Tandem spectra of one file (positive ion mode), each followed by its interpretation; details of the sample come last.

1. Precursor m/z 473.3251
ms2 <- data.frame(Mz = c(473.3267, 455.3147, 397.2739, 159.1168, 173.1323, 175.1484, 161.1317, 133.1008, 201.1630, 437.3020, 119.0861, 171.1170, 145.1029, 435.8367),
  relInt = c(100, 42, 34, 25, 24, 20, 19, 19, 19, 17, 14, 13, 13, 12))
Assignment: Composition C29H45O5+; not identified further. Confidence 1.00. It comes off at 5.0 min.
Annotated peaks: 473.3267: C29H45O5+ (precursor); 455.3147: C29H43O4+; 437.3020: C29H41O3+; 397.2739: C26H37O3+; 201.1630: C15H21+; 175.1484: C13H19+; 173.1323: C13H17+; 171.1170: C13H15+; 161.1317: C12H17+; 159.1168: C12H15+; 133.1008: C10H13+; 119.0861: C9H11+

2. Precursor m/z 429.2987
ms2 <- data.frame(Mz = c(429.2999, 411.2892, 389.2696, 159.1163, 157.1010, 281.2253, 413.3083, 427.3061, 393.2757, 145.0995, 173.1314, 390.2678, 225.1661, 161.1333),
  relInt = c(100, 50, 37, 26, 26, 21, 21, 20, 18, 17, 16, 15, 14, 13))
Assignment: Composition C27H41O4+; not identified further. Confidence 0.97. It comes off at 5.2 min.
Annotated peaks: 429.2999: C27H41O4+ (precursor); 411.2892: C27H39O3+; 393.2757: C27H37O2+; 389.2696: C24H37O4+; 281.2253: C21H29+; 173.1314: C13H17+; 161.1333: C12H17+; 159.1163: C12H15+; 157.1010: C12H13+

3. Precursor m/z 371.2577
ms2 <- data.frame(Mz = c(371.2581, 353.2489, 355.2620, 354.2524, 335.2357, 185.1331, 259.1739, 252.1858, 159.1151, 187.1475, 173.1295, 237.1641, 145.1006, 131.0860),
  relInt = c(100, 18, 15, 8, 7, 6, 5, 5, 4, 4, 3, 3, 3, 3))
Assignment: Composition C24H35O3+; not identified further. Class: Steroids and steroid derivatives. May be an in-source fragment. Confidence 0.98. It comes off at 5.2 min.
Annotated peaks: 371.2581: C24H35O3+ (precursor); 353.2489: C24H33O2+; 335.2357: C24H31O+; 237.1641: C18H21+; 187.1475: C14H19+; 185.1331: C14H17+; 145.1006: C11H13+; 131.0860: C10H11+

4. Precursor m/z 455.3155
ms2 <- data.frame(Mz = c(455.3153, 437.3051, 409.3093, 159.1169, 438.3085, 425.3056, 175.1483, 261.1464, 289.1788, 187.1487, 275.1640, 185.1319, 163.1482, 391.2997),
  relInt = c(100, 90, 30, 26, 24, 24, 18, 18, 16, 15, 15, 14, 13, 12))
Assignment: Composition C29H43O4+; not identified further. Confidence 1.00. It comes off at 5.2 min.
Annotated peaks: 455.3153: C29H43O4+ (precursor); 437.3051: C29H41O3+; 425.3056: C28H41O3+; 409.3093: C28H41O2+; 391.2997: C28H39O+; 289.1788: C18H25O3+; 275.1640: C17H23O3+; 261.1464: C16H21O3+; 187.1487: C14H19+; 185.1319: C14H17+; 175.1483: C13H19+; 163.1482: C12H19+; 159.1169: C12H15+

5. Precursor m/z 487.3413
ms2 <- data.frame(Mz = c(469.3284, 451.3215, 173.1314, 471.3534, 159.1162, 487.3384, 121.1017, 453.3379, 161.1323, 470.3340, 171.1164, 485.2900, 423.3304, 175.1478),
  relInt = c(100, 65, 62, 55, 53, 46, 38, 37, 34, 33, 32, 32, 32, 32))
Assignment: Composition C30H47O5+; not identified further. Confidence 1.00. It comes off at 5.4 min.
Annotated peaks: 487.3384: C30H47O5+ (precursor); 469.3284: C30H45O4+; 451.3215: C30H43O3+; 175.1478: C13H19+; 173.1314: C13H17+; 171.1164: C13H15+; 161.1323: C12H17+; 159.1162: C12H15+; 121.1017: C9H13+

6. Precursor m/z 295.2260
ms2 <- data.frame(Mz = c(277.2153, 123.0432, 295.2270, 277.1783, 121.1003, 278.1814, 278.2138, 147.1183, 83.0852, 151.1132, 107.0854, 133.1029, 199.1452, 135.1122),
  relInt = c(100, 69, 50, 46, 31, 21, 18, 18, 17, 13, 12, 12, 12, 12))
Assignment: Composition C18H31O3+; not identified further. Confidence 0.99. It comes off at 5.4 min.
Annotated peaks: 295.2270: C18H31O3+ (precursor); 277.2153: C18H29O2+; 123.0432: C7H7O2+; 121.1003: C9H13+; 107.0854: C8H11+; 83.0852: C6H11+

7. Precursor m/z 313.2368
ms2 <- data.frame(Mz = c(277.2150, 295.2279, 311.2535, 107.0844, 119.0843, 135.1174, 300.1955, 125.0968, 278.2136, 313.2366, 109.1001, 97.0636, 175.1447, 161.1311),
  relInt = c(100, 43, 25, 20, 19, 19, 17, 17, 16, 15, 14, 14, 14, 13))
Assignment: Composition C18H33O4+; not identified further. Confidence 0.98. It comes off at 5.4 min.
Annotated peaks: 313.2366: C18H33O4+ (precursor); 295.2279: C18H31O3+; 277.2150: C18H29O2+; 161.1311: C12H17+; 135.1174: C10H15+; 125.0968: C8H13O+; 119.0843: C9H11+; 109.1001: C8H13+; 107.0844: C8H11+; 97.0636: C6H9O+

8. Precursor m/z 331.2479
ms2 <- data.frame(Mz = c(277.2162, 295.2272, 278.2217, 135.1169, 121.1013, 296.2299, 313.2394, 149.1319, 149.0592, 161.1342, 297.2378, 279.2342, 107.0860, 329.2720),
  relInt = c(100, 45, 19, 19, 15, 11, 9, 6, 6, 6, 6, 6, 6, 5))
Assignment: C18H35O5+; most likely C18H34O5 as [M+H]+. No structure assigned. Class: Fatty Acyls. Confidence 0.95. It comes off at 5.4 min.
Annotated peaks: 313.2394: C18H33O4+; 295.2272: C18H31O3+; 277.2162: C18H29O2+; 149.1319: C11H17+; 149.0592: C9H9O2+; 135.1169: C10H15+; 121.1013: C9H13+; 107.0860: C8H11+

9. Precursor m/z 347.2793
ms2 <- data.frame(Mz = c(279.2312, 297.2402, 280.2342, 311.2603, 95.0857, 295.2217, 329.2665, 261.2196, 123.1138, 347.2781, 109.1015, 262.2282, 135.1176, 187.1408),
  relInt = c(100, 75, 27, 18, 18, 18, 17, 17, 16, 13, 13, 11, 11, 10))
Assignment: C19H39O5+; most likely C19H38O5 as [M+H]+. No structure assigned. Class: Fatty Acyls. Confidence 0.80. It comes off at 5.4 min.
Annotated peaks: 347.2781: C19H39O5+ (precursor); 329.2665: C19H37O4+; 311.2603: C19H35O3+; 297.2402: C18H33O3+; 279.2312: C18H31O2+; 261.2196: C18H29O+; 135.1176: C10H15+; 109.1015: C8H13+; 95.0857: C7H11+
Chance of each structure for C19H38O5 [M+H]+: 12% methyl 9,10,18-trihydroxyoctadecanoate, COC(=O)CCCCCCCC(O)C(O)CCCCCCCCO; 9% methyl 9,10,12-trihydroxyoctadecanoate, CCCCCCC(O)CC(O)C(O)CCCCCCCC(=O)OC; 8% methyl 9,10,11-trihydroxyoctadecanoate, CCCCCCCC(O)C(O)C(O)CCCCCCCC(=O)OC; 7% methyl (9S,12S,13S)-9,12,13-trihydroxyoctadecanoate, CCCCCC(O)C(O)CCC(O)CCCCCCCC(=O)OC; 7% methyl 11,12,13-trihydroxyoctadecanoate, CCCCCC(O)C(O)C(O)CCCCCCCCCC(=O)OC; 57% other

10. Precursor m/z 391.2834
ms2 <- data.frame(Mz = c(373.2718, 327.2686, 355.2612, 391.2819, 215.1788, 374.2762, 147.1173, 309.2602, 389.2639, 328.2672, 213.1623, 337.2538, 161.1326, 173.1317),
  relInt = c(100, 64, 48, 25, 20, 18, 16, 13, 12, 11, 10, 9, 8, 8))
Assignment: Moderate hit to 12-Ketolithocholic acid, CC(CCC(=O)O)C1CCC2C3CCC4CC(O)CCC4(C)C3CC(=O)C12C; C24H38O4 as [M+H]+. The formula is firmer than the structure. It comes off at 5.5 min.
Annotated peaks: 391.2819: C24H39O4+ (precursor); 373.2718: C24H37O3+; 355.2612: C24H35O2+; 337.2538: C24H33O+; 327.2686: C23H35O+; 215.1788: C16H23+; 213.1623: C16H21+; 173.1317: C13H17+; 161.1326: C12H17+; 147.1173: C11H15+

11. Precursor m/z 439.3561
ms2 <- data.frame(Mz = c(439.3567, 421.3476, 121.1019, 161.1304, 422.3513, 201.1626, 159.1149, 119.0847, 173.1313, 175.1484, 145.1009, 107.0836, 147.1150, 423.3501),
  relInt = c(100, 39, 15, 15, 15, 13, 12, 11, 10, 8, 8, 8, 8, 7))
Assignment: Composition C30H47O2+; not identified further. Confidence 1.00. It comes off at 5.7 min.
Annotated peaks: 439.3567: C30H47O2+ (precursor); 421.3476: C30H45O+; 201.1626: C15H21+; 175.1484: C13H19+; 173.1313: C13H17+; 145.1009: C11H13+; 121.1019: C9H13+; 119.0847: C9H11+

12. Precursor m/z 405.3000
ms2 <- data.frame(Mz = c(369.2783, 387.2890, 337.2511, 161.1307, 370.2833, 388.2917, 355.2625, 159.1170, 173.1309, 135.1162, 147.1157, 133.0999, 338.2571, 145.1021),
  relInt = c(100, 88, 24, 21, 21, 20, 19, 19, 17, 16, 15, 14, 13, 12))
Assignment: C25H41O4+; most likely C25H40O4 as [M+H]+. No structure assigned. Confidence 0.94. It comes off at 5.7 min.
Annotated peaks: 387.2890: C25H39O3+; 369.2783: C25H37O2+; 355.2625: C24H35O2+; 337.2511: C24H33O+; 159.1170: C12H15+; 147.1157: C11H15+; 145.1021: C11H13+; 135.1162: C10H15+; 133.0999: C10H13+

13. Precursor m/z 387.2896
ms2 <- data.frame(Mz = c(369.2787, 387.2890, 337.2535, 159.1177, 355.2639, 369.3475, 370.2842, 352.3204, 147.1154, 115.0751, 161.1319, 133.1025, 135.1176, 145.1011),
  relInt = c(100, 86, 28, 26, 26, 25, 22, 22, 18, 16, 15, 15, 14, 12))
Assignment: Composition C25H39O3+; not identified further. Confidence 1.00. Co-elutes with scan 12, which gives this ion as a fragment: possibly formed in the source. It comes off at 5.8 min.
Annotated peaks: 387.2890: C25H39O3+ (precursor); 369.2787: C25H37O2+; 355.2639: C24H35O2+; 337.2535: C24H33O+; 161.1319: C12H17+; 159.1177: C12H15+; 145.1011: C11H13+; 135.1176: C10H15+; 115.0751: C6H11O2+

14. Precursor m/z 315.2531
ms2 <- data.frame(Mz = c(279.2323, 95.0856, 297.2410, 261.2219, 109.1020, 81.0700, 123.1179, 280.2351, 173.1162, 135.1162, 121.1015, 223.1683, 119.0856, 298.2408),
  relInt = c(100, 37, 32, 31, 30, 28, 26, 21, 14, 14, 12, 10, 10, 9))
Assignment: Composition C18H35O4+; not identified further. Confidence 1.00. It comes off at 5.8 min.
Annotated peaks: 297.2410: C18H33O3+; 279.2323: C18H31O2+; 261.2219: C18H29O+; 173.1162: C9H17O3+; 135.1162: C10H15+; 123.1179: C9H15+; 121.1015: C9H13+; 119.0856: C9H11+; 109.1020: C8H13+; 95.0856: C7H11+; 81.0700: C6H9+

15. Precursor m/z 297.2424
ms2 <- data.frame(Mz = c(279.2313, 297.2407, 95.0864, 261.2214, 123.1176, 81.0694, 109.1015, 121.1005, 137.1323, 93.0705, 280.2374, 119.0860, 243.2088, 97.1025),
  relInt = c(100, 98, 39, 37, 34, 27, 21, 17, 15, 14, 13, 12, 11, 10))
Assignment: Composition C18H33O3+; not identified further. Confidence 1.00. Co-elutes with scan 14, which gives this ion as a fragment: possibly formed in the source. It comes off at 5.8 min.
Annotated peaks: 297.2407: C18H33O3+ (precursor); 279.2313: C18H31O2+; 261.2214: C18H29O+; 243.2088: C18H27+; 137.1323: C10H17+; 123.1176: C9H15+; 121.1005: C9H13+; 119.0860: C9H11+; 109.1015: C8H13+; 97.1025: C7H13+; 95.0864: C7H11+; 93.0705: C7H9+; 81.0694: C6H9+

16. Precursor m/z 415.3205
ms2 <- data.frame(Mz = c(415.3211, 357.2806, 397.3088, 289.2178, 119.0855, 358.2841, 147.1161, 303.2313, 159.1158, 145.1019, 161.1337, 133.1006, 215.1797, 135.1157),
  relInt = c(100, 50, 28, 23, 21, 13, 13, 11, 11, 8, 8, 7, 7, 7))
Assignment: Composition C27H43O3+; not identified further. Confidence 1.00. It comes off at 5.8 min.
Annotated peaks: 415.3211: C27H43O3+ (precursor); 397.3088: C27H41O2+; 357.2806: C24H37O2+; 303.2313: C20H31O2+; 289.2178: C19H29O2+; 215.1797: C16H23+; 161.1337: C12H17+; 159.1158: C12H15+; 147.1161: C11H15+; 145.1019: C11H13+; 135.1157: C10H15+; 133.1006: C10H13+; 119.0855: C9H11+

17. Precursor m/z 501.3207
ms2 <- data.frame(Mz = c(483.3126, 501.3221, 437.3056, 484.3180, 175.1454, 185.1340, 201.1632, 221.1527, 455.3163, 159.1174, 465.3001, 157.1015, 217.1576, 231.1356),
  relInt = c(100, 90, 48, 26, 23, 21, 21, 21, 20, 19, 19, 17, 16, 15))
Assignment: Composition C30H45O6+; not identified further. Confidence 1.00. It comes off at 5.9 min.
Annotated peaks: 501.3221: C30H45O6+ (precursor); 483.3126: C30H43O5+; 465.3001: C30H41O4+; 455.3163: C29H43O4+; 437.3056: C29H41O3+; 221.1527: C14H21O2+; 217.1576: C15H21O+; 201.1632: C15H21+; 159.1174: C12H15+; 157.1015: C12H13+

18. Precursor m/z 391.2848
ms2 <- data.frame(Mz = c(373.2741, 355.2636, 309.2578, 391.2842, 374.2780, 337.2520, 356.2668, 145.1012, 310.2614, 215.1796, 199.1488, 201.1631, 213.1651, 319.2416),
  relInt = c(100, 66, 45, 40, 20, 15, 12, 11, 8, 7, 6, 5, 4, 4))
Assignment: [M+H]+ of 12-Ketolithocholic acid (C24H38O4); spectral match. CC(CCC(=O)O)C1CCC2C3CCC4CC(O)CCC4(C)C3CC(=O)C12C. It comes off at 6.0 min.
Annotated peaks: 391.2842: C24H39O4+ (precursor); 373.2741: C24H37O3+; 355.2636: C24H35O2+; 337.2520: C24H33O+; 319.2416: C24H31+; 309.2578: C23H33+; 215.1796: C16H23+; 213.1651: C16H21+; 201.1631: C15H21+; 199.1488: C15H19+; 145.1012: C11H13+

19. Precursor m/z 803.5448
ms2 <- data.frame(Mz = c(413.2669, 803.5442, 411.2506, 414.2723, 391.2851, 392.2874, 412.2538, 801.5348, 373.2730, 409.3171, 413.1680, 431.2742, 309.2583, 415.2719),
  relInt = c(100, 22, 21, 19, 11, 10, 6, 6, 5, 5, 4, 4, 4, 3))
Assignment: Composition C48H76NaO8+; not identified further. Class: Steroids and steroid derivatives. Confidence 1.00. It comes off at 6.0 min.
Annotated peaks: 803.5442: C48H76NaO8+ (precursor); 409.3171: C21H45O7+; 391.2851: C24H39O4+

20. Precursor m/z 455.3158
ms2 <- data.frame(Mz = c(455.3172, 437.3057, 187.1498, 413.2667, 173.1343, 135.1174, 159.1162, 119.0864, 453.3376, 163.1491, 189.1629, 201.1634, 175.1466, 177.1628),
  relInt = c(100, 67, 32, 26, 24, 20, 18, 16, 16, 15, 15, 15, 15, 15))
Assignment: Composition C29H43O4+; not identified further. Confidence 1.00. It comes off at 6.0 min.
Annotated peaks: 455.3172: C29H43O4+ (precursor); 437.3057: C29H41O3+; 413.2667: C26H37O4+; 201.1634: C15H21+; 189.1629: C14H21+; 177.1628: C13H21+; 163.1491: C12H19+; 159.1162: C12H15+; 135.1174: C10H15+; 119.0864: C9H11+

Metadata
Species: Mus musculus
Instrument: maXis
Material: cecum
Treatment: control with PIC
Dataset: CalTech murine model autism study
